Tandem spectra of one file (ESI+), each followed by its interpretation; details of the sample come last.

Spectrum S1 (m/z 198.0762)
53.0292 = 0.051
55.9351 = 0.057
59.0734 = 0.043
69.0707 = 0.046 <C5H9+ loss of C4H3NO4>
86.0968 = 0.061
96.0809 = 0.052 <C6H10N+ loss of C3H2O4>
106.0655 = 0.304 <C7H8N+ loss of C2H4O4>
110.0604 = 0.696 <C6H8NO+ loss of C3H4O3>
112.0397 = 0.112 <C5H6NO2+ loss of C4H6O2>
124.0757 = 0.214 <C7H10NO+ loss of C2H2O3>
134.0600 = 0.246 <C8H8NO+ loss of CH2O2 + H2O>
135.0444 = 0.071 <C8H7O2+ loss of CH5NO2>
136.0754 = 0.065 <C8H10NO+ loss of CH2O3>
138.0551 = 1.000 <C7H8NO2+ loss of C2H4O2>
139.0152 = 0.060
142.1591 = 0.180
152.0707 = 0.523 <C8H10NO2+ loss of CH2O2>
154.0498 = 0.562 <C7H8NO3+ loss of C2H4O>
162.0546 = 0.110 <C9H8NO2+ loss of 2 H2O>
170.0809 = 0.169 <C8H12NO3+ loss of CO>
180.0656 = 0.888 <C9H10NO3+ loss of H2O>
198.0761 = 0.815 <precursor>
Assignment: Ion formula C9H12NO4+; adduct and structure open. Estimated probability 0.99. It comes off at 0.9 min.

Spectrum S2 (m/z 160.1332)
55.9352 = 0.012
58.0658 = 0.037
72.0814 = 0.044 <C4H10N+ loss of C4H8O2>
88.0762 = 0.035
113.9640 = 0.023
114.1280 = 1.000 <C7H16N+ loss of CH2O2>
131.9742 = 0.015
132.0445 = 0.029
160.1331 = 0.239 <precursor>
Assignment: Ion formula C8H18NO2+; adduct and structure open. Likely class: Carboxylic acids and derivatives. Estimated probability 1.00. It comes off at 1.0 min.

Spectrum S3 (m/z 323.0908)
55.0186 = 0.023
73.0290 = 0.069 <C3H5O2+>
84.0449 = 0.310 <C4H6NO+>
85.0113 = 0.010
102.0553 = 0.012 <C4H8NO2+>
105.0008 = 1.000 <C3H5O2S+>
113.0059 = 0.012
130.0328 = 0.033
130.0499 = 0.133 <C5H8NO3+ loss of C6H11NO4S>
131.0160 = 0.011 <C5H7O2S+ loss of C6H12N2O5>
142.0323 = 0.013
148.0427 = 0.095 <C5H10NO2S+ loss of C6H9NO5>
176.0373 = 0.030
177.0216 = 0.934 <C6H9O4S+ loss of C5H10N2O3>
194.0483 = 0.233 <C6H12NO4S+ loss of C5H7NO3>
214.0536 = 0.014
260.0589 = 0.034 <C10H14NO5S+ loss of CH5NO2>
306.0647 = 0.020 <C11H16NO7S+ loss of NH3>
323.0897 = 0.019 <precursor>
Assignment: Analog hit: Glutamyl-S-allylcysteine | C=CCSCC(NC(=O)CCC(N)C(=O)O)C(=O)O | [M+H]+ | delta +31.9898 | +O2. Ion C11H19N2O7S+, neutral C11H18N2O7S. Most simply two more oxygens, position undetermined. Treat the relationship as a lead only. It comes off at 0.9 min.

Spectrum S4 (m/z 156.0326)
56.0502 = 0.568 <C3H6N+ loss of H4O4S>
58.0658 = 0.345 <C3H8N+ loss of H2O4S>
60.0451 = 0.079 <C2H6NO+ loss of CH4O3S>
74.0607 = 0.080 <C3H8NO+ loss of H2O3S>
82.0652 = 0.011
100.1124 = 0.036
110.0603 = 0.014
110.0714 = 0.019
114.0552 = 0.018
120.0115 = 0.014 <C3H6NO2S+ loss of 2 H2O>
120.9951 = 0.012 <C3H5O3S+ loss of H2O + NH3>
132.9781 = 0.011
138.0220 = 1.000 <C3H8NO3S+ loss of H2O>
156.0327 = 0.269 <precursor>
Assignment: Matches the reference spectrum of Cysteinolic acid. Formula C3H9NO4S, ion [M+H]+, structure NC(CO)CS(=O)(=O)O. Belongs to Organic sulfonic acids and derivatives. It comes off at 0.7 min.

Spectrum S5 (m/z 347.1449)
163.0881 = 0.022
164.0703 = 0.018
174.1492 = 0.029
179.0814 = 0.025
182.0813 = 0.024 <C9H12NO3+ loss of C5H11NO5>
185.0919 = 0.036 <C8H13N2O3+ loss of C6H10O5>
186.1003 = 0.131
187.0841 = 0.030
195.0775 = 0.025 <C9H11N2O3+ loss of C5H12O5>
197.0918 = 0.043 <C9H13N2O3+ loss of C5H10O5>
199.1083 = 0.023 <C9H15N2O3+ loss of C5H8O5>
200.1163 = 0.146
209.0923 = 0.039 <C10H13N2O3+ loss of C4H10O5>
226.1306 = 0.023
227.1024 = 0.075 <C10H15N2O4+ loss of C4H8O4>
231.0738 = 0.015
244.1057 = 0.042 <C10H16N2O5+•>
244.1418 = 0.070
270.1211 = 0.018
288.0977 = 0.028
288.1315 = 0.036
303.1187 = 0.389 <C12H19N2O7+ loss of C2H4O>
314.1119 = 0.021
347.1451 = 1.000 <precursor>
Assignment: Formula C14H22N2O8, ion [M+H]+. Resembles Porphyra-334 (COC1=C(NC(C(=O)O)C(C)O)CC(O)(CO)CC1=NCC(=O)O) but not peak for peak; possibly an isomer. Class: Carboxylic acids and derivatives. It comes off at 0.7 min.

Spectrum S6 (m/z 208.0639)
82.0659 = 0.179 <C5H8N+ loss of C2H6O4S>
89.9098 = 0.028
92.0171 = 0.200 <C2H6NOS+ loss of C5H8O3>
144.1019 = 0.075 <C7H14NO2+ loss of O2S>
148.0427 = 1.000 <C5H10NO2S+ loss of C2H4O2>
149.0272 = 0.061 <C5H9O3S+ loss of C2H5NO>
151.0633 = 0.034
184.9094 = 0.060
208.0637 = 0.346 <precursor>
Assignment: C7H14NO4S+; most likely C7H13NO4S as [M+H]+. No structure assigned. Estimated probability 0.77. It comes off at 0.8 min.

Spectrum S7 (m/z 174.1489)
58.0658 = 0.155 <C3H8N+ loss of C6H12O2>
59.0736 = 0.127
60.0815 = 0.140 <C3H10N+ loss of C6H10O2>
69.0705 = 0.022 <C5H9+ loss of C4H11NO2>
73.0290 = 0.005
73.0654 = 0.010 <C4H9O+ loss of C5H11NO>
174.1488 = 1.000 <precursor>
Assignment: Ion formula C9H20NO2+; adduct and structure open. Likely class: Carboxylic acids and derivatives. Estimated probability 1.00. It comes off at 0.9 min.

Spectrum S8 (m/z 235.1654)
57.0705 = 0.058 <C4H9+ loss of C6H14N2O4>
78.9565 = 0.015
118.0865 = 1.000 <C5H12NO2+ loss of C5H11NO2>
160.0969 = 0.391 <C7H14NO3+ loss of C3H9NO>
162.8957 = 0.011
179.1069 = 0.037
235.1689 = 0.106
Assignment: Ion formula C10H23N2O4+; adduct and structure open. Estimated probability 0.96. It comes off at 0.7 min.

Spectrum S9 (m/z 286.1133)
55.0186 = 0.029
57.0343 = 0.034
61.0292 = 0.092 <C2H5O2+>
69.0342 = 0.124 <C4H5O+>
73.0290 = 0.070 <C3H5O2+>
81.0341 = 0.014
85.0289 = 1.000 <C4H5O2+>
87.0447 = 0.053 <C4H7O2+ loss of C5H13NO7>
91.0394 = 0.130 <C3H7O3+ loss of C6H13NO6>
97.0290 = 0.046 <C5H5O2+ loss of C4H15NO7>
99.0445 = 0.039
109.0288 = 0.032
124.0625 = 0.012
127.0392 = 0.418 <C6H7O3+ loss of C3H13NO6>
132.0663 = 0.013
145.0496 = 0.481 <C6H9O4+ loss of C3H11NO5>
163.0601 = 0.480 <C6H11O5+ loss of C3H9NO4>
224.2527 = 0.018
Assignment: C9H20NO9+; most likely C9H16O9 as [M+NH4]+. No structure assigned. Estimated probability 0.98. It comes off at 0.7 min.

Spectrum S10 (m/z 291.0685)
61.0290 = 0.018
69.0342 = 0.041 <C4H5O+>
81.0340 = 0.011
83.0109 = 0.012
85.0289 = 0.129 <C4H5O2+>
127.0392 = 0.058 <C6H7O3+ loss of C3H9NaO6>
129.0160 = 1.000 <C3H6NaO4+ loss of C6H10O5>
145.0497 = 0.012
185.0421 = 0.729 <C6H10NaO5+ loss of C3H6O4>
291.0685 = 0.616 <precursor>
Assignment: C9H16NaO9+; most likely C9H16O9 as [M+Na]+. No structure assigned. Estimated probability 1.00. It comes off at 0.6 min.
Candidates for C9H16O9 [M+Na]+, with the chance of each: 2-(beta-mannosyl)-glyceric acid, O=C(O)C(CO)OC1OC(CO)C(O)C(O)C1O, p=16%; beta-mannosylglycerate, O=C(OC1OC(CO)C(O)C(O)C1O)C(O)CO, p=4%; other, p=80%

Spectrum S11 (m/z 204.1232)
60.0815 = 0.159 <C3H10N+ loss of C6H8O4>
84.0450 = 0.012
85.0289 = 1.000 <C4H5O2+ loss of C5H13NO2>
126.0549 = 0.012
144.1019 = 0.044 <C7H14NO2+ loss of C2H4O2>
145.0496 = 0.123 <C6H9O4+ loss of C3H9N>
204.1225 = 0.283 <precursor>
Assignment: Ion formula C9H18NO4+; adduct and structure open. Likely class: Carboxylic acids and derivatives. Estimated probability 1.00. It comes off at 0.6 min.

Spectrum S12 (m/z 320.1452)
70.0658 = 1.000 <C4H8N+>
74.0970 = 0.030
84.0448 = 0.061 <C4H6NO+>
87.0446 = 0.031
113.0712 = 0.280 <C5H9N2O+>
114.0554 = 0.104 <C5H8NO2+>
115.0869 = 0.084 <C5H11N2O+>
116.0708 = 0.059 <C5H10NO2+>
125.0710 = 0.036
128.0708 = 0.065 <C6H10NO2+ loss of C6H12N2O5>
152.0820 = 0.305 <C7H10N3O+ loss of C5H12O6>
159.0766 = 0.764 <C6H11N2O3+ loss of C6H11NO4>
170.0447 = 0.061 <C7H8NO4+ loss of C5H14N2O3>
176.1035 = 0.031
196.0714 = 0.041
197.0800 = 0.066
198.0874 = 0.793 <C8H12N3O3+ loss of C4H10O4>
206.0927 = 0.286 <C10H12N3O2+ loss of C2H10O5>
207.0771 = 0.061 <C10H11N2O3+ loss of C2H11NO4>
219.2049 = 0.032
219.2292 = 0.047
224.0651 = 0.039
224.1030 = 0.674 <C10H14N3O3+ loss of C2H8O4>
238.1195 = 0.098 <C11H16N3O3+ loss of CH6O4>
252.0980 = 0.398 <C11H14N3O4+ loss of CH8O3>
256.1292 = 0.788 <C11H18N3O4+ loss of CH2O2 + H2O>
256.1598 = 0.034
284.1243 = 0.500 <C12H18N3O5+ loss of 2 H2O>
Assignment: C12H22N3O7+; most likely C12H21N3O7 as [M+H]+. No structure assigned. Likely class: Carboxylic acids and derivatives. Estimated probability 0.97. It comes off at 0.8 min.
Candidates for C12H21N3O7 [M+H]+, with the chance of each: NC(=O)NCCCC(NC(CCCC(=O)O)C(=O)O)C(=O)O, p=13%; other, p=87%

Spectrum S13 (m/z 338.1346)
70.0657 = 0.042 <C4H8N+>
74.0967 = 0.023
82.0656 = 0.021
100.0761 = 0.265 <C5H10NO+>
116.0708 = 0.018
128.0707 = 1.000 <C6H10NO2+>
165.0656 = 0.036
167.0809 = 0.047
177.0656 = 0.063 <C9H9N2O2+ loss of C6H11NO4>
179.0821 = 0.042 <C9H11N2O2+ loss of C6H9NO4>
183.0761 = 0.018
195.0756 = 0.015
211.0713 = 0.576 <C9H11N2O4+ loss of C6H9NO2>
211.0951 = 0.017
223.0713 = 0.201 <C10H11N2O4+ loss of C5H9NO2>
248.1394 = 0.034
292.1292 = 0.573 <C14H18N3O4+ loss of CH2O2>
338.1344 = 0.916 <precursor>
Assignment: C15H20N3O6+; most likely C15H19N3O6 as [M+H]+. No structure assigned. Likely class: Carboxylic acids and derivatives. Estimated probability 0.99. It comes off at 0.8 min.
Candidates for C15H19N3O6 [M+H]+, with the chance of each: O=C(O)C1=CC(=CC=NCN2CCCC2C(=O)O)CC(C(=O)O)N1 (in silico), p=17%; other, p=83%

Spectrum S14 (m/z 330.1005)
56.0501 = 0.063 <C3H6N+>
61.0114 = 0.027
74.0242 = 0.031
75.0267 = 0.024
104.0529 = 0.041 <C4H10NS+>
105.0372 = 0.038
107.0495 = 0.486 <C7H7O+>
114.0551 = 0.031
119.0494 = 0.074 <C8H7O+>
123.0443 = 0.159 <C7H7O2+>
131.0165 = 0.025
135.0680 = 0.234 <C8H9NO+•>
136.0760 = 0.025
146.0601 = 0.503 <C9H8NO+ loss of C5H12O5S>
147.0442 = 0.087 <C9H7O2+ loss of C5H13NO4S>
148.0754 = 0.070 <C9H10NO+ loss of C5H10O5S>
149.0268 = 0.644 <C5H9O3S+ loss of C9H11NO3>
164.0708 = 0.088 <C9H10NO2+ loss of C5H10O4S>
165.0547 = 0.323 <C9H9O3+ loss of C5H11NO3S>
166.0534 = 0.031
174.0914 = 0.253 <C11H12NO+ loss of C3H8O5S>
176.1068 = 0.083 <C11H14NO+ loss of C3H6O5S>
192.0655 = 0.816 <C10H10NO3+ loss of C4H10O3S>
220.0970 = 1.000 <C12H14NO3+ loss of C2H6O3S>
238.0709 = 0.188 <C11H12NO5+ loss of C3H8OS>
266.1033 = 0.152 <C13H16NO5+ loss of CH4OS>
284.0950 = 0.400 <C13H18NO4S+ loss of CH2O2>
330.0997 = 0.041 <precursor>
Assignment: C14H20NO6S+; most likely C14H19NO6S as [M+H]+. No structure assigned. Likely class: Carboxylic acids and derivatives. Estimated probability 0.99. It comes off at 1.0 min.
Candidates for C14H19NO6S [M+H]+, with the chance of each: C[S+]([O-])CCC(NC(Cc1ccc(O)cc1)C(=O)O)C(=O)O (in silico), p=22%; other, p=78%

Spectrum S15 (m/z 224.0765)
52.0452 = 0.038
53.9820 = 0.038
60.0813 = 0.054
68.8978 = 0.037
83.0131 = 0.084 <C4H3O2+ loss of C3H11NO5>
109.0213 = 0.044
125.0236 = 0.070 <C6H5O3+ loss of CH9NO4>
129.9866 = 0.043
143.0339 = 1.000 <C6H7O4+ loss of CH7NO3>
147.0435 = 0.067
153.0188 = 0.060 <C7H5O4+ loss of H9NO3>
155.9745 = 0.054
161.0444 = 0.211 <C6H9O5+ loss of CH5NO2>
165.0548 = 0.063
171.0293 = 0.096 <C7H7O5+ loss of 2 H2O + NH3>
189.0395 = 0.131 <C7H9O6+ loss of H2O + NH3>
200.9715 = 0.045
217.7698 = 0.083
217.7955 = 0.151
Assignment: C7H14NO7+; most likely C7H10O7 as [M+NH4]+. No structure assigned. Likely class: Carboxylic acids and derivatives. Estimated probability 0.98. It comes off at 0.9 min.
Candidates for C7H10O7 [M+NH4]+, with the chance of each: Homocitric acid, O=C(O)CCC(O)(CC(=O)O)C(=O)O, p=23%; 2-methylcitrate, CC(C(=O)O)C(O)(CC(=O)O)C(=O)O, p=13%; 3-(carboxymethyl)-3-hydroxypentanedioic acid, O=C(O)CC(O)(CC(=O)O)CC(=O)O, p=6%; 2-methylisocitrate, CC(O)(C(=O)O)C(CC(=O)O)C(=O)O, p=4%; other, p=54%

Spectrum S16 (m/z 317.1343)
52.9414 = 0.015
74.0970 = 0.049 <C4H12N+>
95.0734 = 0.035
113.0838 = 0.023
128.0708 = 0.030 <C6H10NO2+ loss of C7H11NO5>
157.9018 = 0.016
165.1026 = 0.024 <C9H13N2O+ loss of C4H8O6>
172.0968 = 0.022 <C8H14NO3+ loss of C5H7NO4>
174.1499 = 0.018
180.8109 = 0.015
183.1129 = 0.024 <C9H15N2O2+ loss of C4H6O5>
185.0917 = 0.027 <C8H13N2O3+ loss of C5H8O4>
186.0997 = 0.019
199.1077 = 0.066 <C9H15N2O3+ loss of C4H6O4>
212.1159 = 0.024
214.1313 = 0.478
258.1211 = 0.141 <C11H18N2O5+•>
265.9185 = 0.019
271.1291 = 0.030 <C12H19N2O5+ loss of CH2O2>
300.1389 = 0.018
302.1098 = 0.068
317.1345 = 1.000 <precursor>
Assignment: C13H21N2O7+; most likely C13H20N2O7 as [M+H]+. No structure assigned. Likely class: Carboxylic acids and derivatives. Estimated probability 0.96. It comes off at 0.8 min.
Candidates for C13H20N2O7 [M+H]+, with the chance of each: COC1=C(NC(C)C(=O)O)CC(O)(CO)CC1=NCC(=O)O (in silico), p=11%; COC1=C(NC(CO)C(=O)O)CC(CO)CC1=NCC(=O)O, p=7%; COC1=C(N(C)CC(=O)O)CC(O)(CO)CC1=NCC(=O)O (in silico), p=4%; other, p=78%

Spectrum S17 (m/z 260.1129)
60.0815 = 0.062 <C3H10N+>
70.0657 = 0.124 <C4H8N+ loss of C7H10O6>
75.1006 = 0.029
84.0812 = 0.107 <C5H10N+ loss of C6H8O6>
85.0290 = 0.151 <C4H5O2+ loss of C7H13NO4>
86.0967 = 0.043 <C5H12N+ loss of C6H6O6>
89.0240 = 0.043 <C3H5O3+ loss of C8H13NO3>
100.0762 = 0.283 <C5H10NO+ loss of C6H8O5>
113.0462 = 0.030
116.0711 = 0.068 <C5H10NO2+ loss of C6H8O4>
117.0547 = 0.073 <C5H9O3+ loss of C6H9NO3>
128.0708 = 1.000 <C6H10NO2+ loss of C5H8O4>
145.0495 = 0.181 <C6H9O4+ loss of C5H9NO2>
214.1063 = 0.230
226.2881 = 0.028
228.0975 = 0.086
260.1129 = 0.172 <precursor>
Assignment: C11H18NO6+; most likely C11H17NO6 as [M+H]+. No structure assigned. Likely class: Carboxylic acids and derivatives. Estimated probability 0.98. It comes off at 0.8 min.
Candidates for C11H17NO6 [M+H]+, with the chance of each: O=C(O)CCCC(C(=O)O)N1CCCC1C(=O)O, p=10%; O=C(CC(O)CO)C(=O)CN1CCCC1C(=O)O, p=4%; other, p=86%

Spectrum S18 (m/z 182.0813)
91.0547 = 0.095 <C7H7+ loss of C2H5NO3>
95.0495 = 0.037 <C6H7O+ loss of C3H5NO2>
116.9664 = 0.025
119.0494 = 0.261 <C8H7O+ loss of CH5NO2>
121.0653 = 0.013
123.0442 = 0.442 <C7H7O2+ loss of C2H5NO>
130.9819 = 0.033
136.0757 = 1.000 <C8H10NO+ loss of CH2O2>
144.9975 = 0.023
147.0441 = 0.180 <C9H7O2+ loss of H2O + NH3>
156.9978 = 0.014
159.0131 = 0.167
165.0546 = 0.329 <C9H9O3+ loss of NH3>
182.0816 = 0.026 <precursor>
Assignment: Tyrosine, C9H11NO3, [M+H]+, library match (level 2). SMILES NC(Cc1ccc(O)cc1)C(=O)O. Compound class: Organic acids and derivatives > Carboxylic acids and derivatives. It comes off at 0.8 min.

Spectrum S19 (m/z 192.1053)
59.0737 = 0.012
60.0815 = 0.183 <C3H10N+ loss of C5H8O2S>
61.0113 = 0.067 <C2H5S+ loss of C6H13NO2>
85.0290 = 0.023
87.0268 = 0.117 <C4H7S+ loss of C4H11NO2>
105.0372 = 0.021
133.0318 = 1.000 <C5H9O2S+ loss of C3H9N>
192.1052 = 0.165 <precursor>
Assignment: Ion formula C8H18NO2S+; adduct and structure open. Estimated probability 0.97. It comes off at 0.8 min.
Candidates for C8H18NO2S [M]+, with the chance of each: [(1S)-1-carboxy-3-methylsulfanylpropyl]-trimethylazanium, CSCCC(C(=O)O)[N+](C)(C)C, p=48%; other, p=52%

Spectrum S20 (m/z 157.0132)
53.9397 = 0.019
55.0184 = 0.011
67.0185 = 0.015
68.9977 = 0.412 <C3HO2+ loss of C3H4O3>
69.0705 = 0.012
87.0082 = 0.011
97.0288 = 0.020
111.0079 = 1.000 <C5H3O3+ loss of CH2O2>
115.9645 = 0.025
129.0186 = 0.063 <C5H5O4+ loss of CO>
129.0693 = 0.011
133.9741 = 0.012
139.0026 = 0.653
144.9658 = 0.014
157.0130 = 0.104 <precursor>
Assignment: Ion formula C6H5O5+; adduct and structure open. Estimated probability 1.00. It comes off at 1.0 min.

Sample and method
Source given for the study: environmental samples
MS platform: Q Exactive HF
Preparation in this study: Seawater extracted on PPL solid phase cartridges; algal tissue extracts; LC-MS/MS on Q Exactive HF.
Material: algal tissue extract
Setting: kelp forest site 1
Dataset: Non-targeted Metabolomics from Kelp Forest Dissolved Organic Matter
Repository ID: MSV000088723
